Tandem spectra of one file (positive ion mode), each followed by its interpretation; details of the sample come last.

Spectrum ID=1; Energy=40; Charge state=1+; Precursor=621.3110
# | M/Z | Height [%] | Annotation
1 | 57.0707 | 84 | C4H9+
2 | 83.0497 | 30 | C5H7O+
3 | 91.0547 | 14 | C7H7+
4 | 141.0697 | 15 | C11H9+
5 | 147.0204 | 15 | C5H8O3P+
6 | 147.1166 | 60 | C11H15+
7 | 159.0803 | 21 | C11H11O+
8 | 215.1427 | 20 | C15H19O+
9 | 223.0513 | 100 | 
10 | 241.0620 | 16 | C11H14O4P+
11 | 244.9966 | 18 | 
12 | 271.2048 | 30 | 
13 | 279.1136 | 38 | C8H25O6P2+
14 | 335.1760 | 30 | C12H33O6P2+
15 | 453.1206 | 21 | 
16 | 509.1835 | 75 | 
17 | 565.2463 | 23 | 
18 | 621.3094 | 98 | C33H51O7P2+ (precursor)
//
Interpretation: The ion is C33H51O7P2+. Likely class: Benzene and substituted derivatives. Retention 3.2 min.

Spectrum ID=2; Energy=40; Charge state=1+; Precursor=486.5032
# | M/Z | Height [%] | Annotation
1 | 58.0660 | 26 | C3H8N+
2 | 74.0970 | 5 | C4H12N+
3 | 77.0082 | 5 | 
4 | 88.1125 | 80 | C5H14N+
5 | 91.0549 | 25 | C7H7+
6 | 102.1279 | 8 | C6H16N+
7 | 117.0698 | 12 | C9H9+
8 | 119.0857 | 100 | C9H11+
9 | 212.2371 | 17 | C14H30N+
10 | 266.9072 | 5 | 
11 | 269.9503 | 6 | 
12 | 329.8926 | 5 | 
13 | 366.4097 | 26 | C25H52N+ (loss of C9H12)
14 | 394.4406 | 12 | C27H56N+ (loss of C7H8)
15 | 400.8991 | 5 | 
16 | 409.7830 | 5 | 
17 | 486.5021 | 93 | C34H64N+ (precursor)
//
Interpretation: Level 4: C34H64N+. Retention 3.6 min.

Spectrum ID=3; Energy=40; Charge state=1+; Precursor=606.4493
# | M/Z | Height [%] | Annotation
1 | 52.0566 | 4 | 
2 | 60.0815 | 20 | C3H10N+
3 | 67.9060 | 5 | 
4 | 71.0738 | 5 | 
5 | 77.8711 | 4 | 
6 | 86.0970 | 47 | C5H12N+
7 | 88.1124 | 9 | C5H14N+
8 | 104.1073 | 98 | C5H14NO+
9 | 124.9998 | 30 | C2H6O4P+
10 | 184.0731 | 100 | C5H15NO4P+
11 | 269.3348 | 5 | 
12 | 412.2481 | 5 | C18H39NO7P+ (loss of C14H26)
13 | 463.2106 | 6 | 
14 | 523.3202 | 7 | 
15 | 588.4417 | 8 | C32H63NO6P+ (loss of H2O)
16 | 606.4500 | 43 | C32H65NO7P+ (precursor)
//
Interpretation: Level 3: LPC 24:1 | C32H64NO7P | [M+H]+. Double-bond position and branching are not determined. Retention 3.6 min.

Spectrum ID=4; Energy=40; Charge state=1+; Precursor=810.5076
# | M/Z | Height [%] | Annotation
1 | 65.0394 | 14 | C5H5+
2 | 67.0550 | 43 | C5H7+
3 | 79.0548 | 51 | C6H7+
4 | 81.0704 | 22 | C6H9+
5 | 91.0548 | 71 | C7H7+
6 | 93.0704 | 34 | C7H9+
7 | 95.0860 | 22 | C7H11+
8 | 105.0702 | 36 | C8H9+
9 | 117.0702 | 30 | C9H9+
10 | 119.0860 | 29 | C9H11+
11 | 129.0702 | 13 | C10H9+
12 | 131.0856 | 25 | C10H11+
13 | 133.1012 | 12 | C10H13+
14 | 145.1008 | 15 | C11H13+
15 | 159.1173 | 17 | C12H15+
16 | 184.0736 | 26 | C5H15NO4P+
17 | 385.2735 | 37 | 
18 | 669.4833 | 100 | 
//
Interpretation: The ion is C47H73NO8P+. Likely class: Glycerophospholipids. Retention 4.5 min.

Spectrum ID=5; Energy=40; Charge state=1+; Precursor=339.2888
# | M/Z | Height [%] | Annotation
1 | 55.0550 | 30 | C4H7+
2 | 57.0342 | 13 | C3H5O+
3 | 57.0705 | 12 | C4H9+
4 | 67.0549 | 15 | C5H7+
5 | 69.0706 | 41 | C5H9+
6 | 79.0551 | 10 | C6H7+
7 | 81.0704 | 26 | C6H9+
8 | 83.0860 | 20 | C6H11+
9 | 84.0823 | 6 | 
10 | 93.0703 | 10 | C7H9+
11 | 95.0857 | 14 | C7H11+
12 | 97.1014 | 19 | C7H13+
13 | 107.0860 | 7 | C8H11+
14 | 109.1013 | 15 | C8H13+
15 | 121.1011 | 10 | C9H13+
16 | 135.1165 | 9 | C10H15+
17 | 197.1077 | 6 | 
18 | 339.2890 | 100 | C21H39O3+ (precursor)
//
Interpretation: [M+H-H2O]+ of MG 18:1, C21H40O4; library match, given at the level the spectrum supports. Double-bond position and branching are not determined. Belongs to monoacylglycerol. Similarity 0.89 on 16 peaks. Retention 4.6 min.

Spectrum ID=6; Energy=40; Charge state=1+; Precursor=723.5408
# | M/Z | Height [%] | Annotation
1 | 55.0551 | 5 | C4H7+
2 | 56.0502 | 5 | C3H6N+
3 | 59.0609 | 4 | C2H7N2+
4 | 67.0549 | 9 | C5H7+
5 | 69.9616 | 6 | 
6 | 71.0735 | 14 | 
7 | 73.0642 | 4 | C4H9O+
8 | 76.0886 | 4 | 
9 | 81.0703 | 8 | C6H9+
10 | 86.0969 | 69 | C5H12N+
11 | 146.9813 | 37 | 
12 | 453.0721 | 4 | 
13 | 540.4738 | 62 | 
14 | 604.1812 | 5 | 
15 | 642.1053 | 7 | 
16 | 642.8330 | 5 | 
17 | 664.4664 | 100 | C36H68NNaO6P+ (loss of C3H9N)
18 | 723.5403 | 47 | C39H77N2NaO6P+ (precursor)
//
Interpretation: C39H77N2NaO6P+; most likely C39H77N2O6P as [M+Na]+. No structure assigned. Likely class: Sphingolipids. Retention 5.0 min.

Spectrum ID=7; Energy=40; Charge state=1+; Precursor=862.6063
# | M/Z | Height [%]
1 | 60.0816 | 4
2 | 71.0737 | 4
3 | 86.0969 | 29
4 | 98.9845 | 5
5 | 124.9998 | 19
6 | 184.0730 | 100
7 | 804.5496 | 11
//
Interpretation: Unknown. Retention 5.0 min.

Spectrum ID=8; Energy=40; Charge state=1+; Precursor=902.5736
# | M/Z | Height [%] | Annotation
1 | 67.0549 | 15 | C5H7+
2 | 69.0705 | 8 | C5H9+
3 | 79.0548 | 18 | C6H7+
4 | 81.0704 | 14 | C6H9+
5 | 83.0860 | 6 | C6H11+
6 | 86.0971 | 23 | 
7 | 91.0547 | 24 | C7H7+
8 | 93.0703 | 14 | C7H9+
9 | 95.0860 | 14 | C7H11+
10 | 105.0702 | 10 | C8H9+
11 | 117.0696 | 8 | C9H9+
12 | 131.0850 | 7 | C10H11+
13 | 133.1011 | 6 | C10H13+
14 | 146.9816 | 15 | 
15 | 339.2897 | 11 | C21H39O3+
16 | 625.5175 | 100 | 
17 | 719.5012 | 43 | C42H72O7P+ (loss of C5H13NO6)
18 | 843.4913 | 22 | 
//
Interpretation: The ion is C47H85NO13P+. Likely class: Glycerophospholipids. Retention 5.2 min.

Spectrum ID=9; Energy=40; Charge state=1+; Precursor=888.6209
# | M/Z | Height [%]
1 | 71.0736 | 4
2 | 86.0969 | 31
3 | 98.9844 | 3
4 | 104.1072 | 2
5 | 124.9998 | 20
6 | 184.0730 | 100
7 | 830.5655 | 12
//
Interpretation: Unassigned. Retention 5.5 min.

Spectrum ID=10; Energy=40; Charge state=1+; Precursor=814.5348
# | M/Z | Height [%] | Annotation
1 | 57.0708 | 9 | C4H9+
2 | 60.0815 | 6 | C3H10N+
3 | 67.0550 | 13 | C5H7+
4 | 71.0737 | 18 | 
5 | 71.0862 | 7 | C5H11+
6 | 79.0547 | 11 | C6H7+
7 | 81.0704 | 11 | C6H9+
8 | 86.0969 | 84 | C5H12N+
9 | 91.0546 | 12 | C7H7+
10 | 93.0703 | 8 | C7H9+
11 | 95.0858 | 8 | C7H11+
12 | 124.9999 | 20 | 
13 | 146.9814 | 45 | C2H5NaO4P+
14 | 184.0730 | 100 | 
15 | 631.4689 | 72 | 
16 | 755.4600 | 50 | 
17 | 756.5499 | 8 | 
18 | 814.5308 | 33 | C45H78NNaO8P+ (precursor)
//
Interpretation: The ion is C45H78NNaO8P+. Likely class: Glycerophospholipids. Retention 5.6 min.

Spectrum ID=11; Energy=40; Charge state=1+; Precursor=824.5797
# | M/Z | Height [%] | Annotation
1 | 60.0816 | 5 | C3H10N+
2 | 71.0736 | 3 | 
3 | 86.0970 | 26 | C5H12N+
4 | 98.9845 | 4 | 
5 | 125.0000 | 21 | C2H6O4P+
6 | 184.0731 | 100 | C5H15NO4P+
7 | 639.5214 | 2 | 
8 | 824.5758 | 2 | C46H83NO9P+ (precursor)
//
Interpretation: [M+H]+ of PC 38:5;O, C46H82NO9P. Retention 5.8 min.

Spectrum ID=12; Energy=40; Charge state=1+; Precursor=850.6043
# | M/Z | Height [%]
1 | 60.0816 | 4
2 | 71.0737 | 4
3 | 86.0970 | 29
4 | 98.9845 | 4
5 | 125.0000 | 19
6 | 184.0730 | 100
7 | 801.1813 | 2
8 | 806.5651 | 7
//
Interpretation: Unassigned. Retention 6.3 min.

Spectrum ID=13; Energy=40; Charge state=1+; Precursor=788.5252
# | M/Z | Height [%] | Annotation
1 | 55.0550 | 10 | C4H7+
2 | 67.0550 | 35 | C5H7+
3 | 79.0548 | 27 | C6H7+
4 | 81.0705 | 29 | C6H9+
5 | 86.0970 | 30 | C5H12N+
6 | 91.0545 | 34 | C7H7+
7 | 93.0700 | 10 | C7H9+
8 | 95.0859 | 21 | C7H11+
9 | 105.0702 | 13 | C8H9+
10 | 109.1010 | 6 | C8H13+
11 | 117.0703 | 10 | C9H9+
12 | 119.0855 | 6 | C9H11+
13 | 124.9999 | 20 | C2H6O4P+
14 | 131.0857 | 12 | C10H11+
15 | 184.0730 | 100 | C5H15NO4P+
16 | 647.4032 | 7 | 
17 | 647.5016 | 83 | 
18 | 786.5857 | 6 | 
//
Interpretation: The ion is C45H75NO8P+. Likely class: Glycerophospholipids. Retention 6.4 min.

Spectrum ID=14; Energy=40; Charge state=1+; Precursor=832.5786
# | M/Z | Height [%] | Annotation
1 | 60.0816 | 6 | C3H10N+
2 | 71.0736 | 5 | 
3 | 86.0969 | 32 | C5H12N+
4 | 98.9845 | 5 | H4O4P+
5 | 104.1072 | 2 | 
6 | 124.9998 | 22 | C2H6O4P+
7 | 184.0730 | 100 | C5H15NO4P+
8 | 832.5815 | 2 | C48H83NO8P+ (precursor)
//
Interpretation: [M+H]+ of PC 40:7, C48H82NO8P. Retention 6.6 min.

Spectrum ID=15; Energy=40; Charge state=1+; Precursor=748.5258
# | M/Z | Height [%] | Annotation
1 | 55.0551 | 15 | C4H7+
2 | 67.0550 | 42 | C5H7+
3 | 69.0707 | 15 | C5H9+
4 | 79.0549 | 39 | C6H7+
5 | 81.0704 | 41 | C6H9+
6 | 91.0547 | 50 | C7H7+
7 | 93.0704 | 29 | C7H9+
8 | 95.0860 | 27 | C7H11+
9 | 105.0702 | 25 | C8H9+
10 | 107.0858 | 15 | C8H11+
11 | 117.0702 | 10 | C9H9+
12 | 119.0857 | 23 | C9H11+
13 | 121.1016 | 13 | C9H13+
14 | 133.1012 | 12 | C10H13+
15 | 184.0735 | 16 | C5H15NO4P+
16 | 361.2731 | 100 | C23H37O3+
17 | 388.2600 | 42 | C24H36O4+•
18 | 607.5055 | 12 | 
//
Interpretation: The ion is C43H75NO7P+. Likely class: Glycerophospholipids. Retention 6.8 min.

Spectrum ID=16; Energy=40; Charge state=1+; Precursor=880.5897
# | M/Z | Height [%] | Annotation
1 | 67.0549 | 21 | C5H7+
2 | 69.0707 | 8 | C5H9+
3 | 71.0863 | 8 | C5H11+
4 | 74.0970 | 4 | 
5 | 79.0546 | 6 | C6H7+
6 | 81.0705 | 22 | C6H9+
7 | 83.0859 | 6 | C6H11+
8 | 85.1017 | 6 | C6H13+
9 | 91.0545 | 5 | C7H7+
10 | 93.0704 | 6 | C7H9+
11 | 95.0860 | 20 | C7H11+
12 | 97.1014 | 2 | 
13 | 107.0855 | 4 | C8H11+
14 | 109.1016 | 9 | C8H13+
15 | 116.1436 | 15 | 
16 | 117.1470 | 3 | 
17 | 184.0730 | 6 | C5H15NO4P+
18 | 603.5344 | 100 | C39H71O4+
//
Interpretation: C45H87NO13P+; most likely C45H83O13P as [M+NH4]+. No structure assigned. Likely class: Glycerophospholipids. Retention 6.9 min.

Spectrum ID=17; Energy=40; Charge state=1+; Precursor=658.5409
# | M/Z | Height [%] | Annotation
1 | 57.0707 | 33 | C4H9+
2 | 67.0551 | 31 | C5H7+
3 | 79.0549 | 18 | C6H7+
4 | 81.0705 | 28 | C6H9+
5 | 85.9487 | 12 | 
6 | 89.0603 | 27 | 
7 | 91.0549 | 21 | C7H7+
8 | 93.0701 | 22 | C7H9+
9 | 95.0863 | 30 | C7H11+
10 | 105.0704 | 14 | C8H9+
11 | 131.0859 | 14 | C10H11+
12 | 293.2292 | 14 | 
13 | 313.2733 | 100 | C19H37O3+
14 | 385.2726 | 22 | 
15 | 401.1515 | 14 | 
16 | 454.6911 | 17 | 
//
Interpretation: C41H72NO5+; most likely C41H68O5 as [M+NH4]+. No structure assigned. Likely class: Glycerolipids. Retention 6.9 min.

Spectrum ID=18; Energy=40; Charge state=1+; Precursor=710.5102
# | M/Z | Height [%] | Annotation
1 | 55.0552 | 12 | C4H7+
2 | 67.0550 | 33 | C5H7+
3 | 69.0707 | 11 | C5H9+
4 | 79.0548 | 27 | C6H7+
5 | 81.0705 | 24 | C6H9+
6 | 91.0549 | 26 | C7H7+
7 | 93.0705 | 23 | C7H9+
8 | 95.0859 | 17 | C7H11+
9 | 97.0653 | 10 | C6H9O+
10 | 105.0703 | 21 | C8H9+
11 | 107.0858 | 12 | C8H11+
12 | 119.0858 | 20 | C9H11+
13 | 121.1016 | 10 | C9H13+
14 | 131.0857 | 10 | C10H11+
15 | 252.2676 | 12 | 
16 | 269.2266 | 12 | C20H29+
17 | 350.2436 | 25 | 
18 | 361.2734 | 100 | C23H37O3+
//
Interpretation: The ion is C40H73NO7P+. Likely class: Glycerophospholipids. Retention 7.2 min.

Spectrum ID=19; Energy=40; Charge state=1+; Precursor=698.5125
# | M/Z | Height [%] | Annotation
1 | 55.0551 | 11 | C4H7+
2 | 67.0550 | 25 | C5H7+
3 | 69.0707 | 9 | C5H9+
4 | 79.0549 | 20 | C6H7+
5 | 81.0705 | 22 | C6H9+
6 | 91.0546 | 11 | C7H7+
7 | 93.0705 | 16 | C7H9+
8 | 95.0860 | 19 | C7H11+
9 | 107.0857 | 12 | C8H11+
10 | 109.1019 | 8 | C8H13+
11 | 120.0713 | 5 | 
12 | 265.0421 | 5 | 
13 | 279.2653 | 5 | 
14 | 307.2120 | 5 | 
15 | 335.2576 | 100 | C21H35O3+
16 | 364.2605 | 25 | C18H39NO4P+
17 | 608.7023 | 6 | 
18 | 690.1516 | 6 | 
//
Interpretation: The ion is C39H73NO7P+. Likely class: Glycerophospholipids. Retention 7.2 min.

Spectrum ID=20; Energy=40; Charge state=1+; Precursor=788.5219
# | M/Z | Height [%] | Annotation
1 | 57.0707 | 15 | C4H9+
2 | 67.0550 | 34 | C5H7+
3 | 69.0707 | 13 | C5H9+
4 | 79.0548 | 12 | C6H7+
5 | 81.0705 | 34 | C6H9+
6 | 86.0969 | 19 | C5H12N+
7 | 91.0546 | 11 | C7H7+
8 | 93.0702 | 10 | C7H9+
9 | 95.0860 | 25 | C7H11+
10 | 109.1015 | 11 | C8H13+
11 | 120.9661 | 20 | 
12 | 124.9999 | 15 | 
13 | 164.0081 | 21 | C2H8NNaO4P+
14 | 184.0731 | 46 | 
15 | 185.0767 | 11 | 
16 | 186.0772 | 15 | 
17 | 603.5341 | 100 | 
18 | 647.5009 | 23 | 
//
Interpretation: The ion is C43H76NNaO8P+. Likely class: Glycerophospholipids. Another ion of the same compound would help confirm this. Retention 7.6 min.

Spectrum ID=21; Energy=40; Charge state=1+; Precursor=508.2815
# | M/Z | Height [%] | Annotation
1 | 50.9276 | 28 | 
2 | 67.0549 | 30 | C5H7+
3 | 77.0017 | 30 | 
4 | 88.1125 | 64 | C5H14N+
5 | 91.0546 | 44 | C7H7+
6 | 98.9843 | 46 | H4O4P+
7 | 126.8445 | 28 | 
8 | 131.0853 | 35 | C10H11+
9 | 155.0105 | 59 | C3H8O5P+
10 | 183.8715 | 32 | 
11 | 189.1247 | 40 | 
12 | 316.9588 | 37 | 
13 | 446.3976 | 32 | 
14 | 508.2814 | 100 | C27H43NO6P+ (precursor)
//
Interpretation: The ion is C27H43NO6P+. Another ion of the same compound would help confirm this. Retention 7.7 min.

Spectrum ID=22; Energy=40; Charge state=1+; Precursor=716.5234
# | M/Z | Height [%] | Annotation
1 | 55.0551 | 6 | C4H7+
2 | 57.0708 | 13 | C4H9+
3 | 67.0550 | 21 | C5H7+
4 | 69.0706 | 6 | C5H9+
5 | 71.0862 | 8 | C5H11+
6 | 79.0549 | 6 | C6H7+
7 | 81.0705 | 23 | C6H9+
8 | 83.0861 | 5 | C6H11+
9 | 85.1017 | 3 | 
10 | 91.0547 | 3 | 
11 | 93.0703 | 4 | C7H9+
12 | 95.0859 | 19 | C7H11+
13 | 107.0855 | 3 | 
14 | 109.1014 | 7 | C8H13+
15 | 123.1170 | 3 | 
16 | 184.0728 | 6 | 
17 | 306.2785 | 4 | 
18 | 575.5023 | 100 | C37H67O4+ (loss of C2H8NO4P)
//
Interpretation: The ion is C39H75NO8P+. Likely class: Glycerophospholipids. Retention 7.7 min.

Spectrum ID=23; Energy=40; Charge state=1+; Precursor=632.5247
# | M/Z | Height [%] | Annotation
1 | 55.0550 | 22 | C4H7+
2 | 67.0549 | 88 | C5H7+
3 | 69.0705 | 26 | C5H9+
4 | 79.0549 | 51 | C6H7+
5 | 81.0705 | 76 | C6H9+
6 | 91.0546 | 21 | C7H7+
7 | 93.0701 | 41 | C7H9+
8 | 95.0858 | 56 | C7H11+
9 | 102.1277 | 12 | 
10 | 105.0705 | 16 | C8H9+
11 | 107.0856 | 23 | C8H11+
12 | 109.1012 | 26 | C8H13+
13 | 119.0858 | 17 | C9H11+
14 | 121.1014 | 21 | C9H13+
15 | 261.2208 | 16 | C18H29O+
16 | 335.2582 | 85 | C21H35O3+
17 | 337.2737 | 100 | C21H37O3+
18 | 597.4801 | 26 | 
//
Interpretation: The ion is C39H70NO5+. Likely class: Glycerolipids. Retention 8.1 min.

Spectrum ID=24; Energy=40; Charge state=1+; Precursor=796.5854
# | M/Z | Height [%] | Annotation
1 | 60.0816 | 6 | C3H10N+
2 | 71.0737 | 4 | 
3 | 86.0970 | 31 | C5H12N+
4 | 87.1002 | 4 | 
5 | 98.9845 | 5 | H4O4P+
6 | 104.1071 | 3 | 
7 | 124.9999 | 22 | C2H6O4P+
8 | 184.0731 | 100 | C5H15NO4P+
9 | 185.0767 | 13 | 
10 | 186.0774 | 4 | 
//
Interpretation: Best ion formula, uncertain: C45H83NO8P+. Retention 8.4 min.

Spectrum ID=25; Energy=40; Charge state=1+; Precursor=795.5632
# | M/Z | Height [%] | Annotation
1 | 60.0816 | 6 | C3H10N+
2 | 71.0736 | 3 | 
3 | 86.0969 | 29 | C5H12N+
4 | 87.1001 | 4 | 
5 | 98.9845 | 4 | H4O4P+
6 | 104.1072 | 3 | 
7 | 124.9998 | 22 | C2H6O4P+
8 | 184.0730 | 100 | C5H15NO4P+
9 | 185.0765 | 13 | 
10 | 654.5434 | 6 | 
//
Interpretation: The ion is C44H80N2O8P+. Another ion of the same compound would help confirm this. Retention 8.5 min.

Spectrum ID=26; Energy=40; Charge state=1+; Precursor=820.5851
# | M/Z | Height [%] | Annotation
1 | 57.0707 | 4 | 
2 | 60.0816 | 5 | C3H10N+
3 | 67.0550 | 6 | C5H7+
4 | 71.0736 | 5 | 
5 | 72.0815 | 17 | C4H10N+
6 | 79.0549 | 4 | C6H7+
7 | 81.0705 | 4 | 
8 | 86.0969 | 29 | C5H12N+
9 | 91.0546 | 5 | C7H7+
10 | 95.0860 | 3 | 
11 | 98.9845 | 3 | 
12 | 104.1072 | 3 | 
13 | 105.0702 | 3 | 
14 | 124.9998 | 21 | C2H6O4P+
15 | 170.0574 | 9 | C4H13NO4P+
16 | 184.0730 | 100 | C5H15NO4P+
17 | 185.0771 | 6 | 
18 | 651.5341 | 25 | 
//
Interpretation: C47H83NO8P+; most likely C47H82NO8P as [M+H]+. No structure assigned. Likely class: Glycerophospholipids. Retention 8.8 min.

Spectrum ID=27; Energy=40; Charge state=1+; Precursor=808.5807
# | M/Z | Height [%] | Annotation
1 | 57.0708 | 13 | C4H9+
2 | 67.0550 | 27 | C5H7+
3 | 69.0706 | 9 | C5H9+
4 | 71.0736 | 20 | 
5 | 71.0862 | 9 | C5H11+
6 | 79.0548 | 9 | C6H7+
7 | 81.0705 | 26 | C6H9+
8 | 86.0970 | 100 | C5H12N+
9 | 95.0859 | 21 | C7H11+
10 | 109.1013 | 7 | C8H13+
11 | 124.9999 | 21 | 
12 | 146.9815 | 88 | C2H5NaO4P+
13 | 184.0731 | 86 | 
14 | 185.0767 | 8 | 
15 | 603.5355 | 11 | 
16 | 625.5154 | 63 | 
17 | 749.5076 | 53 | C41H75NaO8P+ (loss of C3H9N)
18 | 808.5800 | 55 | C44H84NNaO8P+ (precursor)
//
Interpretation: Best ion formula, uncertain: C44H84NNaO8P+. Retention 9.6 min.

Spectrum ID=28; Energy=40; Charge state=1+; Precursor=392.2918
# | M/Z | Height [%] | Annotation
1 | 55.0551 | 8 | C4H7+
2 | 56.0504 | 4 | C3H6N+
3 | 57.0706 | 5 | C4H9+
4 | 58.0659 | 5 | C3H8N+
5 | 64.9510 | 3 | 
6 | 69.0706 | 8 | C5H9+
7 | 70.0660 | 4 | C4H8N+
8 | 71.0860 | 4 | C5H11+
9 | 83.0861 | 4 | C6H11+
10 | 84.0812 | 23 | C5H10N+
11 | 98.0966 | 5 | C6H12N+
12 | 100.9088 | 3 | 
13 | 120.8630 | 3 | 
14 | 149.0232 | 12 | 
15 | 150.0262 | 7 | 
16 | 294.3150 | 73 | C20H40N+ (loss of H3PO4)
17 | 328.9740 | 4 | 
18 | 392.2914 | 100 | C20H43NO4P+ (precursor)
//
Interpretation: The ion is C20H43NO4P+. Retention 10.3 min.

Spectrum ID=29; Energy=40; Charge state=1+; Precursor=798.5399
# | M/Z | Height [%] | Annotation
1 | 67.0550 | 25 | C5H7+
2 | 69.0343 | 11 | C4H5O+
3 | 69.0707 | 10 | C5H9+
4 | 79.0549 | 19 | C6H7+
5 | 81.0705 | 18 | C6H9+
6 | 86.0969 | 27 | C5H12N+
7 | 91.0546 | 17 | C7H7+
8 | 93.0704 | 15 | C7H9+
9 | 95.0860 | 15 | C7H11+
10 | 120.9661 | 60 | 
11 | 124.9999 | 17 | 
12 | 145.9973 | 11 | C2H6NNaO3P+
13 | 164.0080 | 56 | C2H8NNaO4P+
14 | 184.0730 | 100 | 
15 | 185.0768 | 11 | 
16 | 657.5231 | 26 | C43H70NaO3+ (loss of C2H8NO4P)
17 | 755.4971 | 63 | C43H73NaO7P+ (loss of C2H5N)
18 | 798.5383 | 54 | C45H78NNaO7P+ (precursor)
//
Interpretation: The ion is C45H78NNaO7P+. Likely class: Glycerophospholipids. Retention 10.4 min.

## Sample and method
Source: Mus musculus
MS platform: Thermo Q Exactive Plus Orbitrap
Sample metadata: time: 2 weeks post-surgery; method: positive ion mode, reversed phase C18; genotype: Fgf21 floxed control (wild type); material: heart; treatment: transverse aortic constriction; sample source: Heart
Study: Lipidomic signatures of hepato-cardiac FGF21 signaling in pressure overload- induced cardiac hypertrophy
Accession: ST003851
